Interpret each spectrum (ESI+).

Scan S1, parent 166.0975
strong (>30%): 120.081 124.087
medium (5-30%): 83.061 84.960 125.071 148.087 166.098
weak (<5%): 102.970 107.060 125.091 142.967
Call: Composition C8H12N3O+; not identified further. RT = 352 s.
Assigned peaks: 166.098: C8H12N3O+ precursor | 148.087: C8H10N3+ | 125.071: C6H9N2O+ | 124.087: C6H10N3+ | 107.060: C6H7N2+ | 83.061: C4H7N2+

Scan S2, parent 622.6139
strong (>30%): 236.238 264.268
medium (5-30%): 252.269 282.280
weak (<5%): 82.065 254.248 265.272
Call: Lipid: Cer 40:1;O2 (C40H79NO3, [M+H]+). Sum composition; the individual chains are not resolved. RT = 247 s.
Assigned peaks: 282.280: C18H36NO+ | 264.268: C18H34N+ | 252.269: C17H34N+ | 236.238: C16H30N+

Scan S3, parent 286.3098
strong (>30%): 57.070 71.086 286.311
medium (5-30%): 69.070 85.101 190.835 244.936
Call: Composition C18H40NO+; not identified further. RT = 145 s.
Assigned peaks: 286.311: C18H40NO+ precursor | 85.101: C6H13+ | 71.086: C5H11+ | 69.070: C5H9+ | 57.070: C4H9+

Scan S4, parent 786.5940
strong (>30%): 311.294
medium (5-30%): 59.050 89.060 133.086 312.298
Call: Likely formula C40H80O13 ([M+NH4]+, ion C40H84NO13+). RT = 173 s.
Structure candidates for C40H80O13 [M+NH4]+, most likely first: CCCCCCCCCCCCCCCCCC(=O)OCCOCCOCCOCCOCCOCCOCCOCCOCCOCCOCCO 0.54 | other 0.46
Assigned peaks: 311.294: C20H39O2+ | 133.086: C6H13O3+ | 89.060: C4H9O2+ | 59.050: C3H7O+

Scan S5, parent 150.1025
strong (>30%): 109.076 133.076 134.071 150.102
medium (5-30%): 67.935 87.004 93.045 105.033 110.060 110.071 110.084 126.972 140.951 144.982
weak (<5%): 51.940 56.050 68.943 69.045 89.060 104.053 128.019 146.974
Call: Composition C8H12N3+; not identified further. RT = 355 s.
Assigned peaks: 150.102: C8H12N3+ precursor | 134.071: C7H8N3+ | 133.076: C8H9N2+ | 110.071: C5H8N3+ | 109.076: C6H9N2+ | 93.045: C5H5N2+ | 69.045: C3H5N2+ | 56.050: C3H6N+

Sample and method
Acquired on: Q Exactive
Study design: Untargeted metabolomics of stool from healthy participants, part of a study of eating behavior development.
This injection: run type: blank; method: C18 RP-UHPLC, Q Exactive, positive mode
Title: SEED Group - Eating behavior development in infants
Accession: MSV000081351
